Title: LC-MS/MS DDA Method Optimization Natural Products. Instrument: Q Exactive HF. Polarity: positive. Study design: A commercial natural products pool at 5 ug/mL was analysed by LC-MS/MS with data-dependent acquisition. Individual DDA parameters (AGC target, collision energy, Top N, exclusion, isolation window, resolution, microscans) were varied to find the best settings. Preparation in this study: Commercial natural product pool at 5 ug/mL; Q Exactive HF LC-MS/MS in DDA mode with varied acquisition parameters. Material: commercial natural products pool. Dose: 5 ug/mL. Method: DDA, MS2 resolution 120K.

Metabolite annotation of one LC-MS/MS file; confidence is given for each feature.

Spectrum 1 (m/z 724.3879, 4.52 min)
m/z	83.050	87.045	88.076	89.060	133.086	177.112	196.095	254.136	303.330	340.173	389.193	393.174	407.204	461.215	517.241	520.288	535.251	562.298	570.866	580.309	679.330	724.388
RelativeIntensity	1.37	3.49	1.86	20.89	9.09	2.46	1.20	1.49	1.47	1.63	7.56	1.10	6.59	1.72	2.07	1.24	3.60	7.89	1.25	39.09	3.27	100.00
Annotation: C35H59NNaO13+; most likely C35H59NO13 as [M+Na]+. No structure assigned. Likely class: Organooxygen compounds. Estimated probability 0.95.
Structure candidates for C35H59NO13 [M+Na]+, most likely first: Turimycin, COC1C(O)CC(=O)OC(C)CC=CC=CC(O)C(C)CC(CC=O)C1OC1OC(C)C(OC2CC(C)(O)C(O)C(C)O2)C(N(C)C)C1O: 0.49; COC1C(O)CC(=O)OC(C)CC=CC=CC(O)C(C)CC(C(C)=O)C1OC1OC(C)C(OC2CC(C)(O)C(O)C(C)O2)C(N(C)C)C1O: 0.04; not listed: 0.47
Assigned peaks: 87.045 C4H7O2+; 88.076 C4H10NO+; 89.060 C4H9O2+; 133.086 C6H13O3+; 177.112 C8H17O4+; 340.173 C15H27NNaO6+; 389.193 C20H30NaO6+; 407.204 C20H32NaO7+; 461.215 C23H34NaO8+; 517.241 C26H38NaO9+; 535.251 C26H40NaO10+; 562.298 C28H45NNaO9+; 580.309 C28H47NNaO10+; 679.330 C33H52NaO13+ loss of C2H7N; 724.388 precursor

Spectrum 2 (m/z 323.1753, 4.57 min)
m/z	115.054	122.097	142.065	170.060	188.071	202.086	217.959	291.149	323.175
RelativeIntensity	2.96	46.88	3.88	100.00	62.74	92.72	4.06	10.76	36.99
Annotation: C20H23N2O2+; most likely C20H22N2O2 as [M+H]+. No structure assigned. Estimated probability 0.99.
Structure candidates for C20H22N2O2 [M+H]+, most likely first: Akuammicine, CC=C1CN2CCC34C(=C(C(=O)OC)C1CC23)Nc1ccccc14: 0.38; not listed: 0.62
Assigned peaks: 122.097 C8H12N+; 170.060 C11H8NO+; 188.071 C11H10NO2+; 202.086 C12H12NO2+; 291.149 C19H19N2O+ loss of CH4O; 323.175 precursor

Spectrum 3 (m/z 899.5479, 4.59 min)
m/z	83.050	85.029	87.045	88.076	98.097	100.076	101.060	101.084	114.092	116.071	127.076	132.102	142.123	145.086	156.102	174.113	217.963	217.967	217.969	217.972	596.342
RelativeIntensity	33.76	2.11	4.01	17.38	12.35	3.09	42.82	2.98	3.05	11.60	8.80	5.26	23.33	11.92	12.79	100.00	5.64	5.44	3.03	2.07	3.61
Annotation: C46H79N2O15+; most likely C46H78N2O15 as [M+H]+. No structure assigned. Likely class: Organooxygen compounds. Estimated probability 0.93.
Structure candidates for C46H78N2O15 [M+H]+, most likely first: Spiramycin III, CCC(=O)OC1CC(=O)OC(C)CC=CC=CC(OC2CCC(N(C)C)C(C)O2)C(C)CC(CC=O)C(OC2OC(C)C(OC3CC(C)(O)C(O)C(C)O3)C(N(C)C)C2O)C1OC: 0.48; CCC(=O)OC1CC(=O)OC(C)CC=CC=CC(OC2CCC(N(C)C)C(C)O2)C(C)CC(OC=O)C(OC2OC(C)C(OC3CC(C)(O)C(O)C(C)O3)C(N(C)C)C2O)C1CC: 0.03; CCC(=O)OC1C(OC2C(CC=O)CC(C)C(OC3CCC(N(C)C)C(C)O3)C=CC=CCC(C)OC(=O)CC(O)C2OC)OC(C)C(OC2CC(C)(O)C(O)C(C)O2)C1N(C)C: 0.03; COC1C(OC(C)=O)CC(=O)OC(C)CC=CC=CC(OC2CCC(N(C)C)C(C)O2)C(C)CC(CC=O)C1OC1OC(C)C(OC2CC(C)(OC)C(O)C(C)O2)C(N(C)C)C1O (in silico): 0.03; not listed: 0.43
Assigned peaks: 83.050 C5H7O+; 87.045 C4H7O2+; 88.076 C4H10NO+; 98.097 C6H12N+; 101.060 C5H9O2+; 116.071 C5H10NO2+; 127.076 C7H11O2+; 132.102 C6H14NO2+; 142.123 C8H16NO+; 145.086 C7H13O3+; 156.102 C8H14NO2+; 174.113 C8H16NO3+

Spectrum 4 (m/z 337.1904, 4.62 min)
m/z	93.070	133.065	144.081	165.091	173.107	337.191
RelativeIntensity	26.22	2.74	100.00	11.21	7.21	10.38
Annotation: Putatively Catharanthine (C21H24N2O2, [M+H]+): CCC1=CC2CN3CCc4c([nH]c5ccccc45)C(C(=O)OC)(C2)C13. Belongs to Alkaloids and derivatives > Ibogan-type alkaloids.
Assigned peaks: 93.070 C7H9+; 133.065 C9H9O+; 144.081 C10H10N+; 165.091 C10H13O2+; 173.107 C11H13N2+; 337.191 precursor

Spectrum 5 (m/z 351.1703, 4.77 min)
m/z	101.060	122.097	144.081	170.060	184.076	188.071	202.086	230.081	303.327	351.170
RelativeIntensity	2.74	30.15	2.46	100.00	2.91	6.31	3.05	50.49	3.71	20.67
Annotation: The ion is C21H23N2O3+. Likely class: Indoles and derivatives. Estimated probability 0.99.
Structure candidates for C21H24N2O4 [M+H-H2O]+, most likely first: Mitraphylline, COC(=O)C1=COC(C)C2CN3CCC4(C(=O)Nc5ccccc54)C3CC12: 0.30; not listed: 0.70
Assigned peaks: 122.097 C8H12N+; 170.060 C11H8NO+; 188.071 C11H10NO2+; 230.081 C13H12NO3+; 351.170 precursor

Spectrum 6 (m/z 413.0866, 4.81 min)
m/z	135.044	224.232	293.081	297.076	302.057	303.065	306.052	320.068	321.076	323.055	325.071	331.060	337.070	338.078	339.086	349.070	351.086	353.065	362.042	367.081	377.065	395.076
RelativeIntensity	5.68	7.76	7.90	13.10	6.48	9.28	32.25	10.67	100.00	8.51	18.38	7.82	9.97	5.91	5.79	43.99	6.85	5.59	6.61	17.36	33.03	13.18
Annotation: The ion is C21H17O9+. Likely class: Naphthacenes. Estimated probability 1.00.
Assigned peaks: 135.044 C8H7O2+; 293.081 C18H13O4+; 297.076 C17H13O5+; 303.065 C19H11O4+; 306.052 C18H10O5+•; 320.068 C19H12O5+•; 321.076 C19H13O5+ loss of C2H4O4; 323.055 C18H11O6+ loss of C3H6O3; 325.071 C18H13O6+ loss of C3H4O3; 331.060 C20H11O5+ loss of CH6O4; 337.070 C19H13O6+ loss of C2H4O3; 339.086 C19H15O6+ loss of C2H2O3; 349.070 C20H13O6+ loss of CH2O2 + H2O; 351.086 C20H15O6+ loss of CH2O3; 353.065 C19H13O7+ loss of C2H4O2; 367.081 C20H15O7+ loss of CH2O2; 377.065 C21H13O7+ loss of 2 H2O; 395.076 C21H15O8+ loss of H2O

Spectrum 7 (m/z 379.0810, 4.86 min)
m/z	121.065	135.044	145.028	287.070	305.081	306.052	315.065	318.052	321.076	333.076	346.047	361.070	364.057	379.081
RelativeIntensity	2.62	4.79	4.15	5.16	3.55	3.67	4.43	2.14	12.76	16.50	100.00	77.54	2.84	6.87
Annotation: The ion is C21H15O7+. Estimated probability 1.00.
Assigned peaks: 135.044 C8H7O2+; 145.028 C9H5O2+; 287.070 C19H11O3+ loss of C2H4O4; 315.065 C20H11O4+ loss of CH2O2 + H2O; 321.076 C19H13O5+ loss of C2H2O2; 333.076 C20H13O5+ loss of CH2O2; 361.070 C21H13O6+ loss of H2O; 379.081 precursor

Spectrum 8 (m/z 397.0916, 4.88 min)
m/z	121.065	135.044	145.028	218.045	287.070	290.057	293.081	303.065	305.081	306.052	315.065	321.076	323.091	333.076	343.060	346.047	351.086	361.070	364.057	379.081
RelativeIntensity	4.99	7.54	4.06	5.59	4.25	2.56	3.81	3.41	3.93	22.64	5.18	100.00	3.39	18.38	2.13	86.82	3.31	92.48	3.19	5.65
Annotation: The ion is C21H17O8+. Likely class: Naphthacenes. Estimated probability 1.00.
Structure candidates, most likely first: Adriamycinone, COc1cccc2c1C(=O)c1c(O)c3c(c(O)c1C2=O)CC(O)(C(=O)CO)CC3O as [M+H-H2O]+: 0.24; COc1cccc2c1C(=O)c1c(O)c3c(c(O)c1C2=O)C=C(C(=O)CO)CC3O as [M+H]+: 0.20; COc1cccc2c1C(=O)c1c(cc3c(c1O)C(O)=CC(O)(C(=O)CO)C3)C2=O as [M+H]+: 0.05; COc1cccc2c1C(=O)c1c(O)c3c(c(O)c1C2=O)CC1(CC3O)OCC1=O as [M+H]+: 0.04; COc1cccc2c1C(=O)c1c(O)c3c(c(O)c1C2=O)CC(O)(C(=O)CO)C=C3 as [M+H]+ (in silico): 0.03; not listed: 0.44
Assigned peaks: 121.065 C8H9O+; 135.044 C8H7O2+; 145.028 C9H5O2+; 287.070 C19H11O3+; 306.052 C18H10O5+•; 315.065 C20H11O4+ loss of CH6O4; 321.076 C19H13O5+ loss of C2H4O3; 333.076 C20H13O5+ loss of CH2O2 + H2O; 361.070 C21H13O6+ loss of 2 H2O; 379.081 C21H15O7+ loss of H2O

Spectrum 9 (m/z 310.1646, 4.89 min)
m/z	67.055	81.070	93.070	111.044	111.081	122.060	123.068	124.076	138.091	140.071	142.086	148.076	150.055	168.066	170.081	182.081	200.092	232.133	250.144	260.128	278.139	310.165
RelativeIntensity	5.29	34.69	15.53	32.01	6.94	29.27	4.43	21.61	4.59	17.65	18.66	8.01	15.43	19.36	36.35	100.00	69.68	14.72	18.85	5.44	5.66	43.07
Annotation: The ion is C16H24NO5+. Likely class: Carboxylic acids and derivatives. Estimated probability 1.00.
Assigned peaks: 67.055 C5H7+; 81.070 C6H9+; 93.070 C7H9+; 111.044 C6H7O2+; 111.081 C7H11O+; 122.060 C7H8NO+; 124.076 C7H10NO+; 138.091 C8H12NO+; 140.071 C7H10NO2+; 142.086 C7H12NO2+; 148.076 C9H10NO+; 150.055 C8H8NO2+; 168.066 C8H10NO3+; 170.081 C8H12NO3+; 182.081 C9H12NO3+; 200.092 C9H14NO4+; 232.133 C14H18NO2+ loss of C2H6O3; 250.144 C14H20NO3+ loss of C2H4O2; 260.128 C15H18NO3+ loss of CH6O2; 278.139 C15H20NO4+ loss of CH4O; 310.165 precursor

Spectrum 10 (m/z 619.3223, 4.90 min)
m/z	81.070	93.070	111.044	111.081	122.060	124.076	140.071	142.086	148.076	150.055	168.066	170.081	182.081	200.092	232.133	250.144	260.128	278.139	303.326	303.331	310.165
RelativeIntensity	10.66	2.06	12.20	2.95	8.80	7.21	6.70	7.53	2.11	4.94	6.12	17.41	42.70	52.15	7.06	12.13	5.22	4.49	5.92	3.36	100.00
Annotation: The ion is C32H47N2O10+. Likely class: Carboxylic acids and derivatives. Estimated probability 0.97.
Assigned peaks: 81.070 C6H9+; 111.044 C6H7O2+; 122.060 C7H8NO+; 124.076 C7H10NO+; 140.071 C7H10NO2+; 142.086 C7H12NO2+; 150.055 C8H8NO2+; 168.066 C8H10NO3+; 170.081 C8H12NO3+; 182.081 C9H12NO3+; 200.092 C9H14NO4+; 232.133 C14H18NO2+; 250.144 C14H20NO3+; 260.128 C15H18NO3+; 278.139 C15H20NO4+; 310.165 C16H24NO5+

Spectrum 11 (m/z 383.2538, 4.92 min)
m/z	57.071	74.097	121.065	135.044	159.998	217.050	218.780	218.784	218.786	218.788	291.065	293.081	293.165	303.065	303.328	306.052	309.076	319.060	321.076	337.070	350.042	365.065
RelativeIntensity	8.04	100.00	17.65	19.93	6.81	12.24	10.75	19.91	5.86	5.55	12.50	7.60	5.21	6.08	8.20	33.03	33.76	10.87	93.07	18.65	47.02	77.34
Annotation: Unknown.

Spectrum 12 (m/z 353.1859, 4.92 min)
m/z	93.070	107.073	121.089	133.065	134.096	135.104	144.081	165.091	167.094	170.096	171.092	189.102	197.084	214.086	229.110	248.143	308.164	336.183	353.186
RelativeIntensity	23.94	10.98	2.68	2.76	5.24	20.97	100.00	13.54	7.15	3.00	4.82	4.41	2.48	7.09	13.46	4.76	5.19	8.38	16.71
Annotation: The ion is C21H25N2O3+. Estimated probability 1.00.
Assigned peaks: 93.070 C7H9+; 107.073 C7H9N+•; 134.096 C9H12N+; 135.104 C9H13N+•; 144.081 C10H10N+; 165.091 C10H13O2+; 171.092 C11H11N2+; 189.102 C11H13N2O+; 214.086 C13H12NO2+; 229.110 C14H15NO2+•; 248.143 C18H18N+; 308.164 C20H22NO2+ loss of CH3NO; 353.186 precursor

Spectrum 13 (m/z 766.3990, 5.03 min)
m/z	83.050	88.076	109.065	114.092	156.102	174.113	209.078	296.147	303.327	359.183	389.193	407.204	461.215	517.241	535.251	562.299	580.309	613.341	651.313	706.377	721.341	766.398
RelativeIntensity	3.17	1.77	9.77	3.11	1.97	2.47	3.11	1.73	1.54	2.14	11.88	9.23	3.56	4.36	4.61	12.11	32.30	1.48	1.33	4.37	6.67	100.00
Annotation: C37H61NNaO14+; most likely C37H61NO14 as [M+Na]+. No structure assigned. Likely class: Organooxygen compounds. Estimated probability 0.96.
Structure candidates for C37H61NO14 [M+Na]+, most likely first: Leucomycin A9, COC1C(O)CC(=O)OC(C)CC=CC=CC(O)C(C)CC(CC=O)C1OC1OC(C)C(OC2CC(C)(O)C(OC(C)=O)C(C)O2)C(N(C)C)C1O: 0.44; COC1C(O)CC(=O)OC(C)CC=CC=CC(O)C(C)CC(CC=O)C1OC1OC(C)C(OC2CC(C)(OC(C)=O)C(O)C(C)O2)C(N(C)C)C1O: 0.06; COC1C(O)CC(=O)OC(C)CC=CC=CC(O)C(C)CC(C(C)=O)C1OC1OC(C)C(OC2CC(C)(O)C(OC(C)=O)C(C)O2)C(N(C)C)C1O (in silico): 0.03; not listed: 0.47
Assigned peaks: 83.050 C5H7O+; 88.076 C4H10NO+; 109.065 C7H9O+; 114.092 C6H12NO+; 156.102 C8H14NO2+; 174.113 C8H16NO3+; 209.078 C9H14NaO4+; 296.147 C13H23NNaO5+; 359.183 C19H28NaO5+; 389.193 C20H30NaO6+; 407.204 C20H32NaO7+; 461.215 C23H34NaO8+; 517.241 C26H38NaO9+; 535.251 C26H40NaO10+; 562.299 C28H45NNaO9+; 580.309 C28H47NNaO10+; 613.341 C26H54NaO14+; 706.377 C35H57NNaO12+ loss of C2H4O2; 721.341 C35H54NaO14+ loss of C2H7N; 766.398 precursor

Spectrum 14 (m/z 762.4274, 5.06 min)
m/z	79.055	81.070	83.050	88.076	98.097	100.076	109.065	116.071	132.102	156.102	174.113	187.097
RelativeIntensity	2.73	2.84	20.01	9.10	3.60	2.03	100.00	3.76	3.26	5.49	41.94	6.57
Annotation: The ion is C37H64NO15+. Estimated probability 0.99.
Assigned peaks: 83.050 C5H7O+; 88.076 C4H10NO+; 109.065 C7H9O+; 156.102 C8H14NO2+; 174.113 C8H16NO3+; 187.097 C9H15O4+

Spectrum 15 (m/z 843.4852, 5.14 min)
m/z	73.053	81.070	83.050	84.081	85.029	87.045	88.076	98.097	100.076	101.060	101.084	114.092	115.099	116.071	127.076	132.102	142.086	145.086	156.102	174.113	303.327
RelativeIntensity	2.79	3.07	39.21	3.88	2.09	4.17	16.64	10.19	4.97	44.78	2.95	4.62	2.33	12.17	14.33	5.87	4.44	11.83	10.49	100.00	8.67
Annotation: The ion is C42H71N2O15+. Likely class: Organooxygen compounds. Estimated probability 0.98.
Assigned peaks: 83.050 C5H7O+; 87.045 C4H7O2+; 88.076 C4H10NO+; 98.097 C6H12N+; 100.076 C5H10NO+; 101.060 C5H9O2+; 114.092 C6H12NO+; 116.071 C5H10NO2+; 127.076 C7H11O2+; 132.102 C6H14NO2+; 142.086 C7H12NO2+; 145.086 C7H13O3+; 156.102 C8H14NO2+; 174.113 C8H16NO3+

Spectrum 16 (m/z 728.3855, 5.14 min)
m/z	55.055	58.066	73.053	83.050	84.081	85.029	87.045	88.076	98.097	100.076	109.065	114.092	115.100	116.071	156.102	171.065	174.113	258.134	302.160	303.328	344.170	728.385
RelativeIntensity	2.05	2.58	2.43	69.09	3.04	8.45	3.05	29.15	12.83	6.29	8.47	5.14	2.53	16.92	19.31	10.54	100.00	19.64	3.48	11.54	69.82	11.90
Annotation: The ion is C36H58NO14+. Likely class: Organooxygen compounds. Estimated probability 0.99.
Assigned peaks: 83.050 C5H7O+; 85.029 C4H5O2+; 88.076 C4H10NO+; 98.097 C6H12N+; 100.076 C5H10NO+; 109.065 C7H9O+; 114.092 C6H12NO+; 116.071 C5H10NO2+; 156.102 C8H14NO2+; 171.065 C8H11O4+; 174.113 C8H16NO3+; 258.134 C12H20NO5+; 344.170 C16H26NO7+; 728.385 precursor

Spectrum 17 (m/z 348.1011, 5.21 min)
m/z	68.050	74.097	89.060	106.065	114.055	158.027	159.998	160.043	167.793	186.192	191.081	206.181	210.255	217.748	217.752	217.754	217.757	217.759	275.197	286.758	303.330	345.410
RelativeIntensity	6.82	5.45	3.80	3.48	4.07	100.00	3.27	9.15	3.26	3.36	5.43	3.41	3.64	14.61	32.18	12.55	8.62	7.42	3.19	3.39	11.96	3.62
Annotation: C16H18N3O4S+; most likely C16H17N3O4S as [M+H]+. No structure assigned. Likely class: Lactams. Estimated probability 0.93.
Assigned peaks: 68.050 C4H6N+; 74.097 C4H12N+; 114.055 C5H8NO2+; 158.027 C6H8NO2S+; 160.043 C6H10NO2S+; 191.081 C10H11N2O2+

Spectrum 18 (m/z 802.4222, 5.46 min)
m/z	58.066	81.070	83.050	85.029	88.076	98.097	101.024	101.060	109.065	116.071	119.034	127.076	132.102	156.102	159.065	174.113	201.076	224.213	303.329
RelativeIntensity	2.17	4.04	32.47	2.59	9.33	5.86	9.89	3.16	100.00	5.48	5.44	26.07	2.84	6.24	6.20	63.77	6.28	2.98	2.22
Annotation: The ion is C39H64NO16+. Likely class: Carboxylic acids and derivatives. Estimated probability 0.99.
Assigned peaks: 81.070 C6H9+; 83.050 C5H7O+; 88.076 C4H10NO+; 98.097 C6H12N+; 101.024 C4H5O3+; 109.065 C7H9O+; 116.071 C5H10NO2+; 119.034 C4H7O4+; 127.076 C7H11O2+; 156.102 C8H14NO2+; 159.065 C7H11O4+; 174.113 C8H16NO3+; 201.076 C9H13O5+

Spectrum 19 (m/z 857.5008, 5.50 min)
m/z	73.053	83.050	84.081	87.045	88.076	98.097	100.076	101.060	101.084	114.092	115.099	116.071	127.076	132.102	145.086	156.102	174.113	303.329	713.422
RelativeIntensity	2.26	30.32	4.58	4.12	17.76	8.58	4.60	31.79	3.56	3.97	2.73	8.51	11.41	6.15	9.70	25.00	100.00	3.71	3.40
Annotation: C43H73N2O15+; most likely C43H72N2O15 as [M+H]+. No structure assigned. Likely class: Organooxygen compounds. Estimated probability 0.98.
Assigned peaks: 83.050 C5H7O+; 84.081 C5H10N+; 87.045 C4H7O2+; 88.076 C4H10NO+; 98.097 C6H12N+; 100.076 C5H10NO+; 101.060 C5H9O2+; 116.071 C5H10NO2+; 127.076 C7H11O2+; 132.102 C6H14NO2+; 145.086 C7H13O3+; 156.102 C8H14NO2+; 174.113 C8H16NO3+

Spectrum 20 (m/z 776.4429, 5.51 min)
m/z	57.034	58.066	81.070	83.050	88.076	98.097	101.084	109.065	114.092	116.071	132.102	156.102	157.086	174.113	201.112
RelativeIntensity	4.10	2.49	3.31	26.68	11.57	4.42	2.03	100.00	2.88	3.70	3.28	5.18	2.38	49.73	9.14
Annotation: The ion is C38H66NO15+. Estimated probability 0.99.
Assigned peaks: 57.034 C3H5O+; 83.050 C5H7O+; 88.076 C4H10NO+; 98.097 C6H12N+; 109.065 C7H9O+; 156.102 C8H14NO2+; 174.113 C8H16NO3+; 201.112 C10H17O4+

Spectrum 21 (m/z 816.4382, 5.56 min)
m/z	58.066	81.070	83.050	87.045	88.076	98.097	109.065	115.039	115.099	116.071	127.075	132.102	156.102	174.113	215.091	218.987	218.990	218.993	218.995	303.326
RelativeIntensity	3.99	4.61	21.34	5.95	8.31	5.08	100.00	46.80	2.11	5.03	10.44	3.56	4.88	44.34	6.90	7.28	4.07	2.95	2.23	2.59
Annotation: The ion is C40H66NO16+. Estimated probability 0.99.
Assigned peaks: 81.070 C6H9+; 83.050 C5H7O+; 87.045 C4H7O2+; 88.076 C4H10NO+; 98.097 C6H12N+; 109.065 C7H9O+; 115.039 C5H7O3+; 116.071 C5H10NO2+; 127.075 C7H11O2+; 156.102 C8H14NO2+; 174.113 C8H16NO3+; 215.091 C10H15O5+

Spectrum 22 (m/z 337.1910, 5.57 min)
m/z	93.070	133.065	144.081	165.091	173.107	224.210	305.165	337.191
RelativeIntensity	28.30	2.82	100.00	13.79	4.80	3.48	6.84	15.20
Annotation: Neutral formula C21H24N2O2 ([M+H]+); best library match Catharanthine, SMILES CCC1=CC2CN3CCc4c([nH]c5ccccc45)C(C(=O)OC)(C2)C13. Class: Ibogan-type alkaloids.
Assigned peaks: 93.070 C7H9+; 133.065 C9H9O+; 144.081 C10H10N+; 165.091 C10H13O2+; 173.107 C11H13N2+; 337.191 precursor

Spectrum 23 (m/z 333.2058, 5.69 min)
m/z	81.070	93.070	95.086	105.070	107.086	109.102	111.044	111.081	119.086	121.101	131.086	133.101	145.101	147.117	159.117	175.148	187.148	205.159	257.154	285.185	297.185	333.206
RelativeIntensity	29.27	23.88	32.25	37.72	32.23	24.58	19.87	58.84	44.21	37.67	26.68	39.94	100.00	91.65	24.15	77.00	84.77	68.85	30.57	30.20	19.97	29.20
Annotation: The ion is C20H29O4+. Estimated probability 1.00.
Structure candidates, most likely first: Andrographolide, C=C1CCC2C(C)(CO)C(O)CCC2(C)C1CC=C1C(=O)OCC1O as [M+H-H2O]+: 0.30; Dehydroandrographolide, C=C1CCC2C(C)(CO)C(O)CCC2(C)C1CC=C1C=COC1=O as [M+H]+: 0.16; C=C1CCC2C(C)(CO)C(O)CCC2(C)C1CC(O)C1=CCOC1=O as [M+H-H2O]+: 0.13; C=C1CCC2C3(C)COC3CCC2(C)C1CC=C1C(=O)OCC1O as [M+H]+: 0.04; C=C1CC(C)(CO)C2CC(O)CCC2(C)C1CC=C1C(=O)OCC1O as [M+H-H2O]+: 0.03; not listed: 0.34
Assigned peaks: 81.070 C6H9+; 93.070 C7H9+; 95.086 C7H11+; 105.070 C8H9+; 107.086 C8H11+; 109.102 C8H13+; 111.044 C6H7O2+; 111.081 C7H11O+; 119.086 C9H11+; 121.101 C9H13+; 131.086 C10H11+; 133.101 C10H13+; 145.101 C11H13+; 147.117 C11H15+; 159.117 C12H15+; 175.148 C13H19+; 187.148 C14H19+; 205.159 C14H21O+; 257.154 C17H21O2+ loss of C3H8O2; 285.185 C19H25O2+ loss of CH4O2; 297.185 C20H25O2+ loss of 2 H2O; 333.206 precursor

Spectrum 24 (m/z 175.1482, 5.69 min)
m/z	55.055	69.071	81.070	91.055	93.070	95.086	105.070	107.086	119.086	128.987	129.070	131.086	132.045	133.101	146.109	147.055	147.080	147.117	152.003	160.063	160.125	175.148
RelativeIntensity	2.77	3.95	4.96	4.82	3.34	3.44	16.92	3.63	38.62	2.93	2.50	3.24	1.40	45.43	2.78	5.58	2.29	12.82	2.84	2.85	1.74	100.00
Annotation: The ion is C13H19+. Estimated probability 1.00.
Structure candidates for C13H20O [M+H-H2O]+, most likely first: 2,5,5-trimethyl-1,3,6,7-tetrahydronaphthalen-2-ol, CC1(O)CC=C2C(=CCCC2(C)C)C1: 0.12; CC1=CC2=CC(O)CC(C)(C)C2CC1 (in silico): 0.03; not listed: 0.85
Assigned peaks: 55.055 C4H7+; 69.071 C5H9+; 81.070 C6H9+ loss of C7H10; 91.055 C7H7+ loss of C6H12; 93.070 C7H9+ loss of C6H10; 95.086 C7H11+ loss of C6H8; 105.070 C8H9+ loss of C5H10; 107.086 C8H11+ loss of C5H8; 119.086 C9H11+ loss of C4H8; 131.086 C10H11+ loss of C3H8; 133.101 C10H13+ loss of C3H6; 147.117 C11H15+ loss of C2H4; 175.148 precursor

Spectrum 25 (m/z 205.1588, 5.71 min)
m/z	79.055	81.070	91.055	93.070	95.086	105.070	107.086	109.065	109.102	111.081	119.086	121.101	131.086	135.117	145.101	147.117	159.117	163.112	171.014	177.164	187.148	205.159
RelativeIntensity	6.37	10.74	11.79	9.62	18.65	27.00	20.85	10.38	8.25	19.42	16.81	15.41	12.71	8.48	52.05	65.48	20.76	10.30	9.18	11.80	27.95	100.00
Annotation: The ion is C14H21O+. Estimated probability 1.00.
Assigned peaks: 79.055 C6H7+; 81.070 C6H9+; 91.055 C7H7+; 93.070 C7H9+; 95.086 C7H11+; 105.070 C8H9+; 107.086 C8H11+ loss of C6H10O; 109.065 C7H9O+ loss of C7H12; 109.102 C8H13+ loss of C6H8O; 111.081 C7H11O+ loss of C7H10; 119.086 C9H11+ loss of C5H10O; 121.101 C9H13+ loss of C5H8O; 131.086 C10H11+ loss of C4H10O; 135.117 C10H15+ loss of C4H6O; 145.101 C11H13+ loss of C3H8O; 147.117 C11H15+ loss of C3H6O; 159.117 C12H15+ loss of C2H6O; 163.112 C11H15O+ loss of C3H6; 177.164 C13H21+ loss of CO; 187.148 C14H19+ loss of H2O; 205.159 precursor
